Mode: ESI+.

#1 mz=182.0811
Vs (above 60% of base peak): 91.055 [C7H7+ benzyl/tropylium]. S (25-60%): 136.076 [C8H10NO+ tyrosine immonium] 123.044 [C7H7O2+ (loss of C2H5NO)] 119.049 [C8H7O+ (loss of CH5NO2)] 95.049 [C6H7O+ (loss of C3H5NO2)]. M (5-25%): 147.044 [C9H7O2+ (loss of H2O + NH3)] 118.065 [C8H8N+ (loss of CH2O2 + H2O)] 107.049 [C7H7O+ hydroxybenzyl] 92.058. W (below 5%): 137.079 124.048 120.053 77.039 [C6H5+ phenyl].
Call: Neutral formula C9H11NO3 ([M+H]+); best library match Tyrosine, SMILES NC(Cc1ccc(O)cc1)C(=O)O. (Organic acids and derivatives > Carboxylic acids and derivatives). Retention time: 19 s.

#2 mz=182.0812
Vs (above 60% of base peak): 91.054 [C7H7+ benzyl/tropylium]. S (25-60%): 136.076 [C8H10NO+ tyrosine immonium] 123.044 [C7H7O2+ (loss of C2H5NO)] 119.049 [C8H7O+ (loss of CH5NO2)] 95.049 [C6H7O+ (loss of C3H5NO2)]. M (5-25%): 147.043 [C9H7O2+ (loss of H2O + NH3)] 120.053 118.065 [C8H8N+ (loss of CH2O2 + H2O)] 107.049 [C7H7O+ hydroxybenzyl] 92.057. W (below 5%): 137.078 109.065 [C7H9O+ (loss of C2H3NO2)] 103.055 [C8H7+ (loss of CH5NO3)] 77.039 [C6H5+ phenyl].
Call: [M+H]+, C9H11NO3, NC(Cc1ccc(O)cc1)C(=O)O, Tyrosine [level 2] Regioisomers cannot be ruled out by MS2. Belongs to Organic acids and derivatives > Carboxylic acids and derivatives. Retention time: 20 s.

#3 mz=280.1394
Vs (above 60% of base peak): 262.128 [C11H20NO6+ (loss of H2O)] 244.118 [C11H18NO5+ (loss of 2 H2O)] 216.123 [C10H18NO4+ (loss of CH2O2 + H2O)]. S (25-60%): 198.112 [C10H16NO3+ (loss of CH6O4)] 196.096 [C10H14NO3+ (loss of CH8O4)] 150.091 [C9H12NO+] 142.086 [C7H12NO2+] 130.086 [C6H12NO2+] 84.081 [C5H10N+]. M (5-25%): 180.101 [C10H14NO2+] 154.086 [C8H12NO2+] 141.066 136.075 [C8H10NO+] 123.055.
Call: Ion C11H22NO7+, likely [M+H]+ of C11H21NO7; structure open. Retention time: 22 s.

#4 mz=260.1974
Vs (above 60% of base peak): 132.102 [C6H14NO2+] 86.097 [C5H12N+]. S (25-60%): 84.081 [C5H10N+]. M (5-25%): 215.139 [C10H19N2O3+ (loss of C2H7N)] 174.991 156.981 130.087 85.028 [C4H5O2+]. W (below 5%): 193.001 130.050 129.102 84.044 [C4H6NO+].
Call: Composition C12H26N3O3+; not identified further. Class: Carboxylic acids and derivatives. Retention time: 31 s.

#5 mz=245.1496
Vs (above 60% of base peak): 245.151 [precursor] 113.035 [C4H5N2O2+]. S (25-60%): 114.055 [C5H8NO2+] 84.045 [C4H6NO+]. M (5-25%): 183.114 [C9H15N2O2+ (loss of C2H6O2)] 140.071 [C7H10NO2+] 118.086 [C5H12NO2+] 116.070 [C5H10NO2+] 100.076 [C5H10NO+] 86.097 [C5H12N+] 84.082 83.063 72.081 [C4H10N+] 70.066.
Call: Composition C11H21N2O4+; not identified further. Retention time: 35 s.

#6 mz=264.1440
Vs (above 60% of base peak): 200.128 [C10H18NO3+ (loss of CH2O2 + H2O)] 132.102 [C6H14NO2+] 86.096 [C5H12N+]. S (25-60%): 246.132. M (5-25%): 228.124 [C11H18NO4+ (loss of 2 H2O)] 216.143 182.118 [C10H16NO2+ (loss of CH6O4)] 145.074 142.085 [C7H12NO2+] 128.108 126.093 122.073 98.096 [C6H12N+] 84.082.
Call: Ion C11H22NO6+, likely [M+H]+ of C11H21NO6; structure open. Class: Carboxylic acids and derivatives. Retention time: 37 s.
Ranked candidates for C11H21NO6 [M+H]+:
CCC(C)C(NCC(=O)C(O)C(O)CO)C(=O)O (27%)
CC(C)CC(NCC(=O)C(O)C(O)CO)C(=O)O (19%)
none of these (54%)

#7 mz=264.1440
Vs (above 60% of base peak): 200.127 [C10H18NO3+ (loss of CH2O2 + H2O)]. S (25-60%): 182.119 86.097 [C5H12N+]. M (5-25%): 246.134 [C11H20NO5+ (loss of H2O)] 228.122 201.132 142.087 132.102 [C6H14NO2+] 131.057 128.107 [C7H14NO+] 126.090 126.055 [C6H8NO2+] 87.032 84.082.
Call: Ion C11H22NO6+, likely [M+H]+ of C11H21NO6; structure open. Class: Carboxylic acids and derivatives. Retention time: 38 s.
Ranked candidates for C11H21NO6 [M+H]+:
CC(C)CC(NCC(=O)C(O)C(O)CO)C(=O)O (19%)
CC(C)CC(NCC1(O)OCC(O)C1O)C(=O)O (in silico) (16%)
none of these (65%)

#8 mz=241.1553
Vs (above 60% of base peak): 241.154 [precursor]. M (5-25%): 196.097 [C10H14NO3+ (loss of C2H7N)] 136.076 [C8H10NO+] 119.048. W (below 5%): 213.158 197.101 168.098 128.107 [C7H14NO+] 126.055 [C6H8NO2+] 123.043 [C7H7O2+] 110.072 98.098 91.052 84.082.
Call: Composition C12H21N2O3+; not identified further. Retention time: 43 s.

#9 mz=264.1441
Vs (above 60% of base peak): 200.128 [C10H18NO3+ (loss of CH2O2 + H2O)]. S (25-60%): 182.117 [C10H16NO2+ (loss of CH6O4)]. M (5-25%): 228.123 [C11H18NO4+ (loss of 2 H2O)] 218.139 [C10H20NO4+ (loss of CH2O2)] 201.130 131.057 128.107 [C7H14NO+] 98.096 [C6H12N+] 87.031 86.097 [C5H12N+]. W (below 5%): 246.132 144.067 126.054 114.054.
Call: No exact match. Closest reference: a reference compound, CC(C)(C)C(N)C(=O)OCC(=O)C(O)C(O)C(O)CO ([M+H]+ 294.1547), shifted by -30.0106 (-CH2O). (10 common, 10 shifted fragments) Formula C11H21NO6, [M+H]+. Treat the relationship as a lead only. Retention time: 46 s.

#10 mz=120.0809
Vs (above 60% of base peak): 103.054 [C8H7+ (loss of NH3)]. S (25-60%): 91.054 [C7H7+ (loss of CH3N)] 77.039 [C6H5+ (loss of C2H5N)]. M (5-25%): 120.080 [precursor] 118.063 105.056 104.056 102.047 [C8H6+•] 95.048 78.044 65.038 [C5H5+ (loss of C3H5N)]. W (below 5%): 93.058 65.009.
Call: Composition C8H10N+; not identified further. Retention time: 63 s.

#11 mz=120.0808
Vs (above 60% of base peak): 103.054 [C8H7+ (loss of NH3)]. S (25-60%): 91.054 [C7H7+ (loss of CH3N)] 77.039 [C6H5+ (loss of C2H5N)]. M (5-25%): 120.080 [precursor] 118.067 105.045 104.057 102.046 [C8H6+•] 92.058. W (below 5%): 117.060 95.050 93.070 [C7H9+ (loss of HCN)] 65.039.
Call: Composition C8H10N+; not identified further. Retention time: 64 s.

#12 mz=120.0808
Vs (above 60% of base peak): 103.054 [C8H7+ (loss of NH3)]. S (25-60%): 91.054 [C7H7+ (loss of CH3N)] 77.039 [C6H5+ (loss of C2H5N)]. M (5-25%): 120.081 [precursor] 118.065 105.046 104.057 102.046 [C8H6+•] 95.049. W (below 5%): 93.071 [C7H9+ (loss of HCN)].
Call: Composition C8H10N+; not identified further. Retention time: 69 s.

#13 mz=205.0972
Vs (above 60% of base peak): 146.060 [C9H8NO+ (loss of C2H5NO)] 118.065 [C8H8N+ (loss of C3H5NO2)]. S (25-60%): 144.081 [C10H10N+ (loss of CH3NO2)] 143.073 [C10H9N+•] 132.081 [C9H10N+ (loss of C2H3NO2)]. M (5-25%): 188.071 [C11H10NO2+ (loss of NH3)] 170.060 [C11H8NO+ (loss of H2O + NH3)] 159.092 [C10H11N2+ tryptophan immonium] 142.065 [C10H8N+ (loss of CH5NO2)] 130.065 [C9H8N+ indolylmethyl (quinolinium)] 119.069 117.060 115.054 [C9H7+ (loss of C2H6N2O2)] 91.055 [C7H7+].
Call: Tryptophan, C11H12N2O2, [M+H]+, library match (level 2). SMILES NC(Cc1c[nH]c2ccccc12)C(=O)O Isomers are not excluded. Belongs to Indoles and derivatives. Retention time: 165 s.

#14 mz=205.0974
Vs (above 60% of base peak): 146.060 [C9H8NO+ (loss of C2H5NO)] 118.065 [C8H8N+ (loss of C3H5NO2)]. S (25-60%): 144.080 [C10H10N+ (loss of CH3NO2)] 143.073 [C10H9N+•] 132.081 [C9H10N+ (loss of C2H3NO2)]. M (5-25%): 188.070 [C11H10NO2+ (loss of NH3)] 170.060 [C11H8NO+ (loss of H2O + NH3)] 159.092 [C10H11N2+ tryptophan immonium] 147.063 142.065 [C10H8N+ (loss of CH5NO2)] 130.065 [C9H8N+ indolylmethyl (quinolinium)] 119.069 117.059 115.054 [C9H7+ (loss of C2H6N2O2)].
Call: C11H12N2O2, seen as [M+H]+. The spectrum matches Tryptophan, NC(Cc1c[nH]c2ccccc12)C(=O)O (MSI level 2). Compound class: Organoheterocyclic compounds / Indoles and derivatives. Retention time: 166 s.

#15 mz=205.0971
Vs (above 60% of base peak): 146.060 [C9H8NO+ (loss of C2H5NO)] 118.065 [C8H8N+ (loss of C3H5NO2)]. S (25-60%): 144.080 [C10H10N+ (loss of CH3NO2)] 143.073 [C10H9N+•] 132.081 [C9H10N+ (loss of C2H3NO2)]. M (5-25%): 188.070 [C11H10NO2+ (loss of NH3)] 170.060 [C11H8NO+ (loss of H2O + NH3)] 159.092 [C10H11N2+ tryptophan immonium] 147.064 142.066 [C10H8N+ (loss of CH5NO2)] 130.065 [C9H8N+ indolylmethyl (quinolinium)] 117.058 115.054 [C9H7+ (loss of C2H6N2O2)] 91.055 [C7H7+].
Call: Level 2: Tryptophan | C11H12N2O2 | [M+H]+ | NC(Cc1c[nH]c2ccccc12)C(=O)O. (Organoheterocyclic compounds > Indoles and derivatives). Retention time: 168 s.

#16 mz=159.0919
Vs (above 60% of base peak): 132.080 [C9H10N+ (loss of HCN)] 130.065 [C9H8N+ (loss of CH3N)] 117.057 [C8H7N+•] 115.054 [C9H7+ (loss of CH4N2)]. S (25-60%): 142.064 [C10H8N+ (loss of NH3)]. M (5-25%): 159.092 [precursor] 143.074 [C10H9N+•] 140.052 133.085 131.071 118.061 116.049 [C8H6N+ (loss of C2H5N)] 105.070 [C8H9+ (loss of C2H2N2)] 89.039 [C7H5+ (loss of C3H6N2)].
Call: Ion C10H11N2+, likely [M+H]+ of C10H10N2; structure open. Class: Indoles and derivatives. Retention time: 169 s.
Ranked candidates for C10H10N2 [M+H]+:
1,2,3,4-tetrahydropyrrolo[2,3-b]indole, c1ccc2c3c([nH]c2c1)NCC3 (39%)
3-(aziridin-2-yl)-1H-indole, c1ccc2c(C3CN3)c[nH]c2c1 (10%)
2-(1H-indol-3-yl)ethanimine, N=CCc1c[nH]c2ccccc12 (6%)
none of these (45%)

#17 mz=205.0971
Vs (above 60% of base peak): 146.060 [C9H8NO+ (loss of C2H5NO)] 118.065 [C8H8N+ (loss of C3H5NO2)]. S (25-60%): 144.080 [C10H10N+ (loss of CH3NO2)] 143.073 [C10H9N+•] 132.081 [C9H10N+ (loss of C2H3NO2)]. M (5-25%): 188.071 [C11H10NO2+ (loss of NH3)] 170.060 [C11H8NO+ (loss of H2O + NH3)] 159.091 [C10H11N2+ tryptophan immonium] 142.065 [C10H8N+ (loss of CH5NO2)] 130.065 [C9H8N+ indolylmethyl (quinolinium)] 119.068 117.059 115.054 [C9H7+ (loss of C2H6N2O2)] 91.054 [C7H7+].
Call: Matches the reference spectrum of Tryptophan. Formula C11H12N2O2, ion [M+H]+, structure NC(Cc1c[nH]c2ccccc12)C(=O)O. Compound class: Indoles and derivatives. Retention time: 171 s.

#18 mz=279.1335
Vs (above 60% of base peak): 136.076 [C8H10NO+] 120.081 [C8H10N+]. S (25-60%): 132.065 [C5H10NO3+] 116.070 [C5H10NO2+]. M (5-25%): 137.079 121.084 119.049 [C8H7O+] 103.054 91.054 [C7H7+] 86.060 70.066 [C4H8N+]. W (below 5%): 166.086 [C9H12NO2+] 114.055 [C5H8NO2+] 84.081 [C5H10N+].
Call: Formula C14H18N2O4, ion [M+H]+. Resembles tyrosyl-proline (NC(Cc1ccc(O)cc1)C(=O)N1CCCC1C(=O)O) but not peak for peak; possibly an isomer. Class: Organic acids and derivatives / Carboxylic acids and derivatives. Retention time: 175 s.

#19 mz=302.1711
Vs (above 60% of base peak): 143.118 [C7H15N2O+] 132.066 [C5H10NO3+] 86.096 [C5H12N+]. M (5-25%): 159.112 144.081 [C10H10N+] 136.076 [C8H10NO+] 133.069 130.088 129.102 [C6H13N2O+] 110.071 [C5H8N3+] 86.060 [C4H8NO+] 84.081 [C5H10N+] 72.081 [C4H10N+] 70.066 [C4H8N+].
Call: Ion C13H24N3O5+, likely [M+H]+ of C13H23N3O5; structure open. Class: Carboxylic acids and derivatives. Retention time: 178 s.
Ranked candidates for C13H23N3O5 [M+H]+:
CC(C)CC(NC(=O)CN)C(=O)N1CC(O)CC1C(=O)O (9%)
CCC(C)C(NC(=O)CN)C(=O)N1CC(O)CC1C(=O)O (in silico) (4%)
none of these (87%)

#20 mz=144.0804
Vs (above 60% of base peak): 144.080 [precursor] 115.054 [C9H7+ (loss of CH3N)]. S (25-60%): 117.059 91.054 [C7H7+ (loss of C3H3N)]. M (5-25%): 142.065 128.050 [C9H6N+ (loss of CH4)] 127.054 [C10H7+ (loss of NH3)] 118.064 116.059 103.054 [C8H7+ (loss of C2H3N)] 89.039 [C7H5+ (loss of C3H5N)]. W (below 5%): 129.057 126.047 90.047.
Call: Composition C10H10N+; not identified further. Class: Indoles and derivatives. Retention time: 179 s.

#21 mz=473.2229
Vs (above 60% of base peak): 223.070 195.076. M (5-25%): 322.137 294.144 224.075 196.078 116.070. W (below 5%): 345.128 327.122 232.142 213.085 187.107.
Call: No annotation. Retention time: 186 s.

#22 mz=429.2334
Vs (above 60% of base peak): 215.139 [C10H19N2O3+]. M (5-25%): 295.128 [C14H19N2O5+] 216.140 187.107 [C8H15N2O3+] 185.091 [C8H13N2O3+] 173.128 [C8H17N2O2+] 169.133 [C9H17N2O+] 169.098 129.102 [C6H13N2O+] 72.081 [C4H10N+] 70.065 [C4H8N+]. W (below 5%): 330.165 [C14H24N3O6+ (loss of C5H9NO)] 110.070 86.096 [C5H12N+].
Call: Ion C19H33N4O7+, likely [M+H]+ of C19H32N4O7; structure open. Class: Polypeptides. Retention time: 193 s.
Ranked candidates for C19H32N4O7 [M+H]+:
CC(C)C(N)C(=O)NC(CC(=O)O)C(=O)N1CCCC1C(=O)NC(C(=O)O)C(C)C (in silico) (22%)
none of these (78%)

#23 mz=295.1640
Vs (above 60% of base peak): 136.075 [C8H10NO+]. M (5-25%): 137.078 119.049 [C8H7O+] 91.054 [C7H7+].
Call: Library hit: H-Tyr-Leu-OH; C15H22N2O4; [M+H]+; C(CC(C)C)(NC(=O)C(N)Cc1ccc(O)cc1)C(=O)O. Ambiguous: H-Tyr-Ile-OH (CCC(C)C(NC(=O)C(N)Cc1ccc(O)cc1)C(=O)O) fits too. Class: Carboxylic acids and derivatives. Retention time: 197 s.

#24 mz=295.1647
Vs (above 60% of base peak): 136.075 [C8H10NO+]. S (25-60%): 119.048. M (5-25%): 162.041 144.081 [C10H10N+] 137.079 129.102 [C6H13N2O+] 120.080 [C8H10N+] 110.069 91.054 [C7H7+] 86.096 [C5H12N+] 84.081 [C5H10N+]. W (below 5%): 130.087 [C6H12NO2+] 70.065.
Call: H-Tyr-Leu-OH, CC(C)CC(NC(=O)C(N)Cc1ccc(O)cc1)C(=O)O or a close isomer (C15H22N2O4, [M+H]+). Class: Carboxylic acids and derivatives. Retention time: 198 s.
Ranked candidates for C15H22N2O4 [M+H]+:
H-Tyr-Leu-OH, CC(C)CC(NC(=O)C(N)Cc1ccc(O)cc1)C(=O)O (38%)
H-Tyr-Ile-OH, CCC(C)C(NC(=O)C(N)Cc1ccc(O)cc1)C(=O)O (9%)
none of these (53%)

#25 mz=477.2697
Vs (above 60% of base peak): 136.075 [C8H10NO+]. S (25-60%): 279.133 [C14H19N2O4+] 199.144 [C10H19N2O2+] 171.149 [C9H19N2O+] 116.071 [C5H10NO2+]. M (5-25%): 280.136 201.124 [C9H17N2O3+] 187.108 [C8H15N2O3+] 173.128 [C8H17N2O2+] 172.151 137.079 86.096 [C5H12N+] 72.081 [C4H10N+] 70.066 [C4H8N+].
Call: Ion C24H37N4O6+, likely [M+H]+ of C24H36N4O6; structure open. Retention time: 208 s.
Ranked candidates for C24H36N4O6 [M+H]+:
CC(C)C(N)C(=O)NC(C(=O)NC(Cc1ccc(O)cc1)C(=O)N1CCCC1C(=O)O)C(C)C (in silico) (22%)
none of these (78%)

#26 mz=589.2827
Vs (above 60% of base peak): 200.139 [C9H18N3O2+]. M (5-25%): 326.134 [C14H20N3O6+] 231.063 [C9H7N6O2+] 229.120 [C11H13N6+] 228.134 [C10H18N3O3+] 215.139 [C10H19N2O3+] 211.107 201.138 [C13H17N2+] 187.143 183.113 [C9H15N2O2+] 155.118 [C8H15N2O+] 141.102 [C7H13N2O+] 136.075 [C8H10NO+] 86.097 [C5H12N+].
Call: Ion C24H41N6O11+, likely [M+H]+ of C24H40N6O11; structure open. Class: Carboxylic acids and derivatives. Retention time: 216 s.
Ranked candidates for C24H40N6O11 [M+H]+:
CCC(C)C(NC(=O)C(N)CC(N)=O)C(=O)NC(CC(=O)O)C(=O)NC(CC(=O)O)C(=O)NC(CC(C)C)C(=O)O (in silico) (6%)
CC(C)CC(NC(=O)C(CC(=O)O)NC(=O)C(CC(=O)O)NC(=O)C(CC(C)C)NC(=O)C(N)CC(N)=O)C(=O)O (in silico) (4%)
none of these (90%)

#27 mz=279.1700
Vs (above 60% of base peak): 120.081 [C8H10N+]. S (25-60%): 86.096 [C5H12N+]. M (5-25%): 166.085 [C9H12NO2+] 149.059 130.065 121.084 110.071 103.055 [C8H7+]. W (below 5%): 202.135 132.079 130.086 104.049 95.059 84.083.
Call: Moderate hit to H-Leu-Phe-OH, CC(C)CC(N)C(=O)NC(Cc1ccccc1)C(=O)O; C15H22N2O3 as [M+H]+. The formula is firmer than the structure. Class: Organic acids and derivatives / Carboxylic acids and derivatives. Retention time: 220 s.

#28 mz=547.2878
Vs (above 60% of base peak): 286.176 [C13H24N3O4+] 169.097 [C8H13N2O2+]. S (25-60%): 234.123 [C12H16N3O2+] 141.102 [C7H13N2O+] 120.081 [C8H10N+]. M (5-25%): 359.168 [C13H23N6O6+] 290.134 287.178 215.139 [C10H19N2O3+] 209.102 181.049 [C9H9O4+] 175.086 [C10H11N2O+] 137.058 [C6H7N3O+•] 70.065 [C4H8N+].
Call: Ion C26H39N6O7+, likely [M+H]+ of C26H38N6O7; structure open. Class: Polypeptides. Retention time: 230 s.
Ranked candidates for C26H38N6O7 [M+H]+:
CC(NC(=O)C1CCCN1C(=O)C(Cc1ccccc1)NC(=O)C(N)CC(N)=O)C(=O)NC(C(=O)O)C(C)C (in silico) (23%)
none of these (77%)

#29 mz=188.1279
Vs (above 60% of base peak): 86.096 [C5H12N+]. M (5-25%): 132.101 [C6H14NO2+ (loss of C3H4O)] 84.960. W (below 5%): 142.119 87.098.
Call: Ion C9H18NO3+, likely [M+H]+ of C9H17NO3; structure open. Class: Carboxylic acids and derivatives. Retention time: 233 s.
Ranked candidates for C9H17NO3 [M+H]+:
4-methyl-2-(propanoylamino)pentanoic acid, CCC(=O)NC(CC(C)C)C(=O)O (14%)
none of these (86%)

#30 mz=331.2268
Vs (above 60% of base peak): 271.206 [C19H27O+ (loss of C2H4O2)] 253.195 [C19H25+ (loss of C2H6O3)] 161.096 [C11H13O+]. S (25-60%): 331.225 [precursor] 313.215 175.112 [C12H15O+] 159.116 [C12H15+] 157.101 [C12H13+] 147.118 [C11H15+] 145.101 [C11H13+] 133.101 [C10H13+] 107.086 [C8H11+] 105.070 [C8H9+] 93.070 [C7H9+].
Call: Composition C21H31O3+; not identified further. Retention time: 255 s.

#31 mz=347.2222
Vs (above 60% of base peak): 175.112 [C12H15O+]. S (25-60%): 347.223 [precursor] 329.212 [C21H29O3+ (loss of H2O)] 147.118 [C11H15+]. M (5-25%): 283.204 177.130 173.094 157.101 [C12H13+] 145.102 [C11H13+] 135.080 [C9H11O+] 120.085 119.086 [C9H11+] 107.085 [C8H11+] 105.071.
Call: Composition C21H31O4+; not identified further. Retention time: 274 s.
Ranked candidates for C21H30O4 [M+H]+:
Corticosterone, CC12CCC(=O)C=C1CCC1C2C(O)CC2(C)C(C(=O)CO)CCC12 (7%)
COC(=O)C1=CCCC2C(C)(CCc3ccoc3)C(C)CC(O)C12C (5%)
none of these (88%)

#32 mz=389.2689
Vs (above 60% of base peak): 353.247 [C24H33O2+ (loss of 2 H2O)]. S (25-60%): 371.258 [C24H35O3+ (loss of H2O)] 355.260 354.252 335.237 [C24H31O+ (loss of 3 H2O)] 227.145 199.148 [C15H19+] 185.132 [C14H17+] 161.132 [C12H17+] 159.116 [C12H15+] 155.108 147.118 [C11H15+] 145.101 [C11H13+] 133.103.
Call: Composition C24H37O4+; not identified further. Class: Steroids and steroid derivatives. Retention time: 304 s.

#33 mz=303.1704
Vs (above 60% of base peak): 243.149 [C15H19N2O+ (loss of C2H4O2)]. M (5-25%): 303.172 [precursor] 244.155 230.142 229.134 [C14H17N2O+ (loss of C3H6O2)] 228.126 [C14H16N2O+•] 226.123 [C15H16NO+ (loss of C2H7NO2)] 215.153 215.117 214.109 213.103 [C13H13N2O+ (loss of C4H10O2)] 180.102 [C10H14NO2+] 166.085 [C9H12NO2+] 148.076 [C9H10NO+].
Call: Composition C17H23N2O3+; not identified further. Class: Tetrapyrroles and derivatives. Retention time: 312 s.

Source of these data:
Organism: Acinonyx jubatus
Acquired on: maXis
Sample metadata: material: feces; method: C18 positive ESI maXis; health: healthy
Project: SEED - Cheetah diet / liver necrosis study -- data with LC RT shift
